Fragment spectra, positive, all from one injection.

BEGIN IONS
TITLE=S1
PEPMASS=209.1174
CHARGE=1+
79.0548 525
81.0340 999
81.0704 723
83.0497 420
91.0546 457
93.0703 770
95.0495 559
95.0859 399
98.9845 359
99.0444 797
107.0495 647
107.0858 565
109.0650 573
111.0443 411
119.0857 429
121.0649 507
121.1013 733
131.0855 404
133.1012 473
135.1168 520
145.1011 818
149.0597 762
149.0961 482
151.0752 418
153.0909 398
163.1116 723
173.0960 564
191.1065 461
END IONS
Assigned ions: 145.1011 C11H13+, 81.0340 C5H5O+. Ion formula C12H17O3+; adduct and structure open. Retention time: 2.9 min.

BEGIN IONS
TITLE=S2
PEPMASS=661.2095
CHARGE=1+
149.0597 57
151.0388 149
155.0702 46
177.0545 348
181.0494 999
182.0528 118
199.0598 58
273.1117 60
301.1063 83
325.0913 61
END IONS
Ion formula C32H37O15+; adduct and structure open. Retention time: 2.9 min.

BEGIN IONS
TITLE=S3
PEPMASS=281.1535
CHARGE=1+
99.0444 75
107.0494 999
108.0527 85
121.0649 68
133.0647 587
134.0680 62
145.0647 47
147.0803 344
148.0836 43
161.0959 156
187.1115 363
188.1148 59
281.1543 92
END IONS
Ion formula C19H21O2+; adduct and structure open. Retention time: 2.8 min.

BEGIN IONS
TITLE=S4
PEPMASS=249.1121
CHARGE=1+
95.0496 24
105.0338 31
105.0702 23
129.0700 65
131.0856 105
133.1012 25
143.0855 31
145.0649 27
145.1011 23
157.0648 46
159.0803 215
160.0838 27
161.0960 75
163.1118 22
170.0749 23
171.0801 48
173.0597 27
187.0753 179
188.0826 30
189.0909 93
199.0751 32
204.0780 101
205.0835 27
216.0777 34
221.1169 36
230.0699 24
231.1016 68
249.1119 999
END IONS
Peaks explained: 231.1016 C14H15O3+, 189.0909 C12H13O2+, 187.0753 C12H11O2+, 161.0960 C11H13O+, 159.0803 C11H11O+, 131.0856 C10H11+. Ion formula C14H17O4+; adduct and structure open. Retention time: 2.9 min.

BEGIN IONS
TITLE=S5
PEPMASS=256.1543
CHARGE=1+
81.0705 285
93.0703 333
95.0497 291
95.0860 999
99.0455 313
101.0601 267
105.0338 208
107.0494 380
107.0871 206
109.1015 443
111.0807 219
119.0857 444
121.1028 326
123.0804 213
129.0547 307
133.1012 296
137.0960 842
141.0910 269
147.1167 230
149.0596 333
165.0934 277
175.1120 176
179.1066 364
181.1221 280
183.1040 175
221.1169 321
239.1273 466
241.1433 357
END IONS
Ion formula C13H22NO4+; adduct and structure open. Retention time: 3.0 min.

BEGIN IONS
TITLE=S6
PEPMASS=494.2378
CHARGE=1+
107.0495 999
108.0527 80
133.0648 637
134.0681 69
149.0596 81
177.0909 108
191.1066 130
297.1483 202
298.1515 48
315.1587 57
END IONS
Assigned ions: 133.0648 C9H9O+, 107.0495 C7H7O+. Putatively 1,7-bis(4-hydroxyphenyl)-5-[(2R,3R,4S,5S,6R)-3,4,5-trihydroxy-6-(hydroxymethyl)oxan-2-yl]oxyheptan-3-one (C25H32O9, [M+NH4]+): O=C(CCc1ccc(O)cc1)CC(CCc1ccc(O)cc1)OC1OC(CO)C(O)C(O)C1O No standard was run, so an isomer is possible. Belongs to Phenylpropanoids and polyketides / Diarylheptanoids. Retention time: 2.9 min.

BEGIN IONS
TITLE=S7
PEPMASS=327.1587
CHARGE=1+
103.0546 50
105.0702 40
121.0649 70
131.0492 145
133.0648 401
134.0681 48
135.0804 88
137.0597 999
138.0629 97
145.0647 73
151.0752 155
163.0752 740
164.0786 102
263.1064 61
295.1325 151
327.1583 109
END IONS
Ion formula C20H23O4+; adduct and structure open. Retention time: 2.9 min.
Ranked candidates: Secoisolariciresinol, COc1cc(CC(CO)C(CO)Cc2ccc(O)c(OC)c2)ccc1O as [M+H-2H2O]+: 0.30; COc1ccc2c(c1)CC(C1COc3ccc(OC)cc3C1)CO2 as [M+H]+: 0.03; something else: 0.67

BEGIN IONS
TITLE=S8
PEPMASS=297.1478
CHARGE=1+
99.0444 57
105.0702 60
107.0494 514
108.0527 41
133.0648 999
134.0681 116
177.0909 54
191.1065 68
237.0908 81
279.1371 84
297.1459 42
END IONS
Main product ions: 279.1371 C19H19O2+, 133.0648 C9H9O+, 107.0494 C7H7O+. Ion formula C19H21O3+; adduct and structure open. Co-elutes with S6, which gives this ion as a fragment: possibly formed in the source. Retention time: 2.9 min.

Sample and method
Source: Homo sapiens
MS platform: Q Exactive
Material: skin swab
Title: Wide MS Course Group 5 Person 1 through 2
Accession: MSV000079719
